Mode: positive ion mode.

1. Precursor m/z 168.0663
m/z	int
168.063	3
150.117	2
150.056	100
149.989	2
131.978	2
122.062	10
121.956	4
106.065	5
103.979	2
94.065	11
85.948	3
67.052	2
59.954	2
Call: C8H10NO3+; most likely C8H9NO3 as [M+H]+. No structure assigned. Class: Pyridines and derivatives. Confidence 1.00. It comes off at 124 s.
Chance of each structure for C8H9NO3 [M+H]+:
  15% Pyridoxal, Cc1ncc(CO)c(C=O)c1O
  85% none of these
Peak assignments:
  94.065 = C6H8N+
  106.065 = C7H8N+
  150.056 = C8H8NO2+

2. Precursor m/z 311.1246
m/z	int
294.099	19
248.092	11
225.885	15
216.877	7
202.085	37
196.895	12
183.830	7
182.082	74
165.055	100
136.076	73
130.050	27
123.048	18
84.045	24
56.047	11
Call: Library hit: Glutamyltyrosine; C14H18N2O6; [M+H]+; NC(CCC(O)=NC(Cc1ccc(O)cc1)C(=O)O)C(=O)O. No standard was run, so an isomer is possible. It comes off at 279 s.
Peak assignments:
  84.045 = C4H6NO+
  130.050 = C5H8NO3+
  136.076 = C8H10NO+ tyrosine immonium
  165.055 = C9H9O3+
  182.082 = C9H12NO3+
  202.085 = C12H12NO2+
  248.092 = C13H14NO4+
  294.099 = C14H16NO6+

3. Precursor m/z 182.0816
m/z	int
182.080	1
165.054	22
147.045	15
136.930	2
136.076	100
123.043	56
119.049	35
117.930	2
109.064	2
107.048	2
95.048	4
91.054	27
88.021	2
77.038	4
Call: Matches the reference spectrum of Tyrosine. Formula C9H11NO3, ion [M+H]+, structure c1(O)ccc(CC(N)C(=O)O)cc1. (Organic acids and derivatives > Carboxylic acids and derivatives). It comes off at 168 s.
Peak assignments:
  77.038 = C6H5+
  91.054 = C7H7+
  95.048 = C6H7O+
  107.048 = C7H7O+
  109.064 = C7H9O+
  119.049 = C8H7O+
  123.043 = C7H7O2+
  136.076 = C8H10NO+
  147.045 = C9H7O2+
  165.054 = C9H9O3+
  182.080 = C9H12NO3+ precursor

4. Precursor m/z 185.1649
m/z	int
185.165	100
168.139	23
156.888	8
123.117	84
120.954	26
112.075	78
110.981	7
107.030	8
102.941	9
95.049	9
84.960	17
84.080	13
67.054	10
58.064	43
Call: Ion formula C10H21N2O+; adduct and structure open. Confidence 1.00. It comes off at 162 s.
Peak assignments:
  58.064 = C3H8N+
  67.054 = C5H7+
  84.080 = C5H10N+
  95.049 = C6H7O+
  112.075 = C6H10NO+
  123.117 = C9H15+
  168.139 = C10H18NO+
  185.165 = C10H21N2O+ precursor

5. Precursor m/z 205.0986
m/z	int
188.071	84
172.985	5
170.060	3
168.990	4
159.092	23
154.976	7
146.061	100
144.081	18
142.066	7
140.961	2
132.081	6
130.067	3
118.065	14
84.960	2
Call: C11H12N2O2, seen as [M+H]+. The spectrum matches Tryptophan, NC(Cc1c[nH]c2ccccc12)C(=O)O (MSI level 2). The spectrum does not separate it from O=C(O)CNCc1c[nH]c2ccccc12. Belongs to Organoheterocyclic compounds > Indoles and derivatives. It comes off at 329 s.
Peak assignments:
  118.065 = C8H8N+
  130.067 = C9H8N+
  132.081 = C9H10N+
  142.066 = C10H8N+
  144.081 = C10H10N+
  146.061 = C9H8NO+
  159.092 = C10H11N2+
  170.060 = C11H8NO+
  188.071 = C11H10NO2+

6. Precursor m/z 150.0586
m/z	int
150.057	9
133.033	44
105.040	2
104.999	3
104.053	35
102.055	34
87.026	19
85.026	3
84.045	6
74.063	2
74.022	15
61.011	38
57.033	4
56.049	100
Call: Methionine, C5H11NO2S, [M+H]+, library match (level 2). SMILES CSCCC(N)C(=O)O. (Organic acids and derivatives / Carboxylic acids and derivatives). It comes off at 117 s.
Peak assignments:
  56.049 = C3H6N+
  57.033 = C3H5O+
  61.011 = C2H5S+
  84.045 = C4H6NO+
  87.026 = C4H7S+
  102.055 = C4H8NO2+
  104.053 = C4H10NS+
  133.033 = C5H9O2S+
  150.057 = C5H12NO2S+ precursor

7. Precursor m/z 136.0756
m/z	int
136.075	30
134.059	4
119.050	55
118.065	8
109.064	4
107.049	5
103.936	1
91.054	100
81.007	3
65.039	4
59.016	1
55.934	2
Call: Ion formula C8H10NO+; adduct and structure open. Possibly formed in the source. Confidence 1.00. It comes off at 170 s.
Peak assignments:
  91.054 = C7H7+
  107.049 = C7H7O+
  118.065 = C8H8N+
  119.050 = C8H7O+
  136.075 = C8H10NO+ precursor

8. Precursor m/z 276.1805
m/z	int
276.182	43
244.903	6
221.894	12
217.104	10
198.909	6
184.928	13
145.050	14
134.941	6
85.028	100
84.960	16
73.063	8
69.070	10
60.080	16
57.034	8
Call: CAR 6:0;O, C13H25NO5, [M+H]+; acylcarnitine by its class-specific fragments. It comes off at 291 s.
Peak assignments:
  57.034 = C3H5O+
  60.080 = C3H10N+
  69.070 = C5H9+
  85.028 = C4H5O2+
  145.050 = C6H9O4+
  276.182 = C13H26NO5+ precursor

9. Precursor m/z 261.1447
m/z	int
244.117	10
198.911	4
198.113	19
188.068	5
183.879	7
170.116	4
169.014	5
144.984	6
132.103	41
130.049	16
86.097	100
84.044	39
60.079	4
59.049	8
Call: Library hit: gamma-Glutamylleucine; C11H20N2O5; [M+H]+; CC(C)CC(N=C(O)CCC(N)C(=O)O)C(=O)O. Regioisomers cannot be ruled out by MS2. (Organic acids and derivatives > Carboxylic acids and derivatives). It comes off at 357 s.
Peak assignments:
  84.044 = C4H6NO+
  86.097 = C5H12N+
  130.049 = C5H8NO3+
  132.103 = C6H14NO2+
  198.113 = C10H16NO3+
  244.117 = C11H18NO5+

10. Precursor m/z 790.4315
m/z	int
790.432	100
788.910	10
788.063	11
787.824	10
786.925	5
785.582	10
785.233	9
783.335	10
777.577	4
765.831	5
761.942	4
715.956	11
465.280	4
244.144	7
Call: No annotation. It comes off at 609 s.

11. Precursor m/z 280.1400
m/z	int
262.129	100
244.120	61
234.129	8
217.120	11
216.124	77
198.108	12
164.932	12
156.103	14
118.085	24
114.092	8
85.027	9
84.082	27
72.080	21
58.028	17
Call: C11H22NO7+; most likely C11H21NO7 as [M+H]+. No structure assigned. Class: Carboxylic acids and derivatives. Confidence 0.95. It comes off at 116 s.
Chance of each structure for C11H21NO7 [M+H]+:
  15% N-(1-Deoxy-1-fructosyl)valine, CC(C)C(NCC1(O)OC(CO)C(O)C1O)C(=O)O
  8% CC(C)C(NCC(=O)C(O)C(O)C(O)CO)C(=O)O
  7% N-(1-deoxy-fructopyranos-1-yl)-valine betaine, CC(C)C(NCC1(O)OCC(O)C(O)C1O)C(=O)O
  70% none of these
Peak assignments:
  58.028 = C2H4NO+
  72.080 = C4H10N+
  84.082 = C5H10N+
  114.092 = C6H12NO+
  156.103 = C8H14NO2+
  216.124 = C10H18NO4+
  244.120 = C11H18NO5+
  262.129 = C11H20NO6+

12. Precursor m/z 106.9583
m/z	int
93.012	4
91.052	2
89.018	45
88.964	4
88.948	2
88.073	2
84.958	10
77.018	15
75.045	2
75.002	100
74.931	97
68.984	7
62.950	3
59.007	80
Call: No annotation. It comes off at 413 s.

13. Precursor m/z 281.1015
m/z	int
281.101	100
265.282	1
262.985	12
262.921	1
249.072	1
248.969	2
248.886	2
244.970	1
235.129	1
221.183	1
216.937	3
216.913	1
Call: Not annotated. It comes off at 529 s.

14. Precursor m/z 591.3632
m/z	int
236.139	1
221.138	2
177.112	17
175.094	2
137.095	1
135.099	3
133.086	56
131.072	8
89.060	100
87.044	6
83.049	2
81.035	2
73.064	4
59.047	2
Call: HO-PEG13-OH, C26H54O14, [M+H]+, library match (level 2). SMILES OCCOCCOCCOCCOCCOCCOCCOCCOCCOCCOCCOCCOCCO Isomers are not excluded. It comes off at 561 s.
Peak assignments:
  87.044 = C4H7O2+
  89.060 = C4H9O2+
  131.072 = C6H11O3+
  133.086 = C6H13O3+
  177.112 = C8H17O4+
  221.138 = C10H21O5+

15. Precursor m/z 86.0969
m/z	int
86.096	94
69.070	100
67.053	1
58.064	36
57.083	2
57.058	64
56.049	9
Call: C5H12N+; most likely C5H11N as [M+H]+. No structure assigned. Confidence 0.82. It comes off at 165 s.
Peak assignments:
  56.049 = C3H6N+
  58.064 = C3H8N+
  69.070 = C5H9+
  86.096 = C5H12N+ precursor

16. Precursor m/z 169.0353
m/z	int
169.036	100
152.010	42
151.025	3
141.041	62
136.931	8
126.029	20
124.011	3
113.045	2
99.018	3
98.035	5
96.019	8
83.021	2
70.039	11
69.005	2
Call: [M+H]+ of Uric acid (C5H4N4O3); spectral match. O=c1[nH]c(=O)c2[nH]c(=O)[nH]c2[nH]1 Isomers are not excluded. It comes off at 141 s.
Peak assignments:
  96.019 = C3H2N3O+
  98.035 = C3H4N3O+
  126.029 = C4H4N3O2+
  141.041 = C4H5N4O2+
  151.025 = C5H3N4O2+
  169.036 = C5H5N4O3+ precursor

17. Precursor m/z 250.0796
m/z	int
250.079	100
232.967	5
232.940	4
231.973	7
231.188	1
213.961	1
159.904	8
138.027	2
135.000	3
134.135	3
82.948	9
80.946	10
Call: Not annotated. It comes off at 132 s.

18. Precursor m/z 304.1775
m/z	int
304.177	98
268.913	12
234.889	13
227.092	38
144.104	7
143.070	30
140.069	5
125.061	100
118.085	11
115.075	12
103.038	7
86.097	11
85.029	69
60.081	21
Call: CAR 7:1;O2, C14H25NO6, [M+H]+; acylcarnitine by its class-specific fragments. It comes off at 307 s.
Peak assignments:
  60.081 = C3H10N+
  85.029 = C4H5O2+
  86.097 = C5H12N+
  103.038 = C4H7O3+
  115.075 = C6H11O2+
  125.061 = C7H9O2+
  143.070 = C7H11O3+
  227.092 = C11H15O5+
  304.177 = C14H26NO6+ precursor

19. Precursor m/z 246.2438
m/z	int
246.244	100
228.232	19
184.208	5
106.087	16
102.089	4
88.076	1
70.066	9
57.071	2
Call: Ion formula C14H32NO2+; adduct and structure open. Confidence 1.00. It comes off at 733 s.
Peak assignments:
  57.071 = C4H9+
  184.208 = C12H26N+
  228.232 = C14H30NO+
  246.244 = C14H32NO2+ precursor

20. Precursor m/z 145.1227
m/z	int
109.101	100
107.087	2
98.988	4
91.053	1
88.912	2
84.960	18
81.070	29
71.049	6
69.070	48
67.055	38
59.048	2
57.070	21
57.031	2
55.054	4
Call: C8H17O2+; most likely C8H16O2 as [M+H]+. No structure assigned. Confidence 0.93. It comes off at 568 s.
Peak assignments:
  57.070 = C4H9+
  67.055 = C5H7+
  69.070 = C5H9+
  71.049 = C4H7O+
  81.070 = C6H9+
  109.101 = C8H13+

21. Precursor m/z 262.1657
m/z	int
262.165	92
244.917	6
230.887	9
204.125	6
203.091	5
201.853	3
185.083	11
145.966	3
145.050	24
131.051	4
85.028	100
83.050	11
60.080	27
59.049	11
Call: acylcarnitine; CAR 5:0;O; C12H23NO5; [M+H]+. The places of the oxygens and of any double bond are not determined. It comes off at 200 s.
Peak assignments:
  59.049 = C3H7O+
  60.080 = C3H10N+
  83.050 = C5H7O+
  85.028 = C4H5O2+
  131.051 = C9H7O+
  145.050 = C6H9O4+
  203.091 = C9H15O5+
  262.165 = C12H24NO5+ precursor

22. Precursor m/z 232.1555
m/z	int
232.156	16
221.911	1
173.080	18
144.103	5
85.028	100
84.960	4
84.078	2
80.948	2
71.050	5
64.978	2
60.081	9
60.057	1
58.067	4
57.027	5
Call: C11H22NO4, seen as [M]+: CAR 4:0. (acylcarnitine). It comes off at 246 s.
Peak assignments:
  60.081 = C3H10N+
  71.050 = C4H7O+
  85.028 = C4H5O2+
  144.103 = C7H14NO2+
  173.080 = C8H13O4+
  232.156 = C11H22NO4+ precursor

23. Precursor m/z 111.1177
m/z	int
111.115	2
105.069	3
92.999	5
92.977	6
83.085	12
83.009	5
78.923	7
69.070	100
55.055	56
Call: Ion formula C8H15+; adduct and structure open. Confidence 1.00. It comes off at 507 s.
Peak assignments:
  55.055 = C4H7+
  69.070 = C5H9+
  83.085 = C6H11+

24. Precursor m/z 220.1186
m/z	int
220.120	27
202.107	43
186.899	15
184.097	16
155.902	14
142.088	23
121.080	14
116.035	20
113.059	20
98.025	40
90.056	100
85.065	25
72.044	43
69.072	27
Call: C9H17NO5, [M+H]+: pantothenic acid or an isomer (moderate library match). CC(C)(CO)C(O)C(=O)NCCC(=O)O. Belongs to Organic oxygen compounds > Organooxygen compounds. It comes off at 285 s.
Peak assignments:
  72.044 = C3H6NO+
  85.065 = C5H9O+
  90.056 = C3H8NO2+
  98.025 = C4H4NO2+
  113.059 = C6H9O2+
  116.035 = C4H6NO3+
  142.088 = C7H12NO2+
  184.097 = C9H14NO3+
  202.107 = C9H16NO4+
  220.120 = C9H18NO5+ precursor

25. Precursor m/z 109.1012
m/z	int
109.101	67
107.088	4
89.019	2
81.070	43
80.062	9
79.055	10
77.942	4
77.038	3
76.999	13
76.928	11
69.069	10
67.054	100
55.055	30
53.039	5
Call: Ion formula C8H13+; adduct and structure open. Confidence 0.99. It comes off at 567 s.
Peak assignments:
  53.039 = C4H5+
  55.055 = C4H7+
  67.054 = C5H7+
  69.069 = C5H9+
  79.055 = C6H7+
  81.070 = C6H9+
  109.101 = C8H13+ precursor

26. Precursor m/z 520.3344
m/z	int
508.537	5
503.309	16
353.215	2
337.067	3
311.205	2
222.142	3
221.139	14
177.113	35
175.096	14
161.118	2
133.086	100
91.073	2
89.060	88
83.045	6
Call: Formula C22H46O12, ion [M+NH4]+. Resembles undecaethylene glycol (OCCOCCOCCOCCOCCOCCOCCOCCOCCOCCOCCO) but not peak for peak; possibly an isomer. It comes off at 525 s.
Peak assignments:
  89.060 = C4H9O2+
  133.086 = C6H13O3+
  175.096 = C8H15O4+
  177.113 = C8H17O4+
  221.139 = C10H21O5+
  503.309 = C22H47O12+

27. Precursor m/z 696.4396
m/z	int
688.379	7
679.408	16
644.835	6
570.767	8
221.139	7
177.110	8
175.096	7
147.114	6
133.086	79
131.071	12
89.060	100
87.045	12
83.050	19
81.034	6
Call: HO-PEG15-OH, OCCOCCOCCOCCOCCOCCOCCOCCOCCOCCOCCOCCOCCOCCOCCO; C30H62O16, [M+NH4]+. No standard was run. Class: Organooxygen compounds. Confidence 0.94. It comes off at 592 s.
Chance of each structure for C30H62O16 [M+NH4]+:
  94% HO-PEG15-OH, OCCOCCOCCOCCOCCOCCOCCOCCOCCOCCOCCOCCOCCOCCOCCO
  6% none of these
Peak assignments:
  81.034 = C5H5O+
  83.050 = C5H7O+
  87.045 = C4H7O2+
  89.060 = C4H9O2+
  131.071 = C6H11O3+
  133.086 = C6H13O3+
  175.096 = C8H15O4+
  221.139 = C10H21O5+
  679.408 = C30H63O16+

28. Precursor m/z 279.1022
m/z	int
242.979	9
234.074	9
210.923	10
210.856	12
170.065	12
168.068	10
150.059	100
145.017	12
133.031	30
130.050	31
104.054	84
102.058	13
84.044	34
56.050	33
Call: [M+H]+ of C10H18N2O5S. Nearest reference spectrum gamma-Glutamylmethionine, CSCCC(NC(=O)CCC(N)C(=O)O)C(=O)O; the fit is partial, so an isomer is as likely. It comes off at 242 s.
Peak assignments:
  56.050 = C3H6N+
  84.044 = C4H6NO+
  104.054 = C4H10NS+
  130.050 = C5H8NO3+
  133.031 = C5H9O2S+
  150.059 = C5H12NO2S+
  168.068 = C5H14NO3S+
  170.065 = C8H12NOS+

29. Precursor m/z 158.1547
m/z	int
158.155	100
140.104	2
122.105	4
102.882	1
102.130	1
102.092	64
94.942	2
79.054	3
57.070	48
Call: C9H20NO+; most likely C9H19NO as [M+H]+. No structure assigned. Confidence 0.97. It comes off at 783 s.
Chance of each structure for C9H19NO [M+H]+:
  27% N,N-dibutylformamide, CCCCN(C=O)CCCC
  3% N,N-bis(2-methylpropyl)formamide, CC(C)CN(C=O)CC(C)C
  70% none of these
Peak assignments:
  57.070 = C4H9+
  79.054 = C6H7+
  102.092 = C5H12NO+
  158.155 = C9H20NO+ precursor

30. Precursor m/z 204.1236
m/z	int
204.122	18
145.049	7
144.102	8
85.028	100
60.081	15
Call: Ion formula C9H18NO4+; adduct and structure open. Class: Carboxylic acids and derivatives. Confidence 1.00. It comes off at 109 s.
Peak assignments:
  60.081 = C3H10N+
  85.028 = C4H5O2+
  144.102 = C7H14NO2+
  145.049 = C6H9O4+
  204.122 = C9H18NO4+ precursor

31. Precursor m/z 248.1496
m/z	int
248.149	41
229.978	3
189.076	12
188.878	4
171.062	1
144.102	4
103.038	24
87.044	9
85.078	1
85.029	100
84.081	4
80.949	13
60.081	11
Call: CAR 4:0;O, C11H21NO5, [M+H]+ (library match). It comes off at 141 s.
Peak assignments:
  60.081 = C3H10N+
  85.029 = C4H5O2+
  103.038 = C4H7O3+
  144.102 = C7H14NO2+
  189.076 = C8H13O5+
  248.149 = C11H22NO5+ precursor

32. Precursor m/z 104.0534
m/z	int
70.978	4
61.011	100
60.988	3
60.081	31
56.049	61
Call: Ion formula C4H10NS+; adduct and structure open. Possibly formed in the source. Confidence 1.00. It comes off at 120 s.
Peak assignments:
  56.049 = C3H6N+
  60.081 = C3H10N+
  61.011 = C2H5S+

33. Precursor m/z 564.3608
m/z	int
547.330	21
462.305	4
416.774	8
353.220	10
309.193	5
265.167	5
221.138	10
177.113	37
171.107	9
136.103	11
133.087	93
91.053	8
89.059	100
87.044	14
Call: Level 3: C24H50O13 | [M+NH4]+ | dodecaethylene glycol or isomer | OCCOCCOCCOCCOCCOCCOCCOCCOCCOCCOCCOCCO. It comes off at 545 s.
Peak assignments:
  87.044 = C4H7O2+
  89.059 = C4H9O2+
  133.087 = C6H13O3+
  177.113 = C8H17O4+
  221.138 = C10H21O5+
  309.193 = C14H29O7+
  547.330 = C24H51O13+

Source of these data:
Organism: Mus musculus
Acquired on: 6545 Q-TOF LC/MS
Extract: chloroform-methanol-water (1:3:1)
Treatment: LPS, no vesicle treatment
Latitude and longitude as deposited: 40.00 N, 83.02 W
Health: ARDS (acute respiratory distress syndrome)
Material: bronchoalveolar lavage fluid
Data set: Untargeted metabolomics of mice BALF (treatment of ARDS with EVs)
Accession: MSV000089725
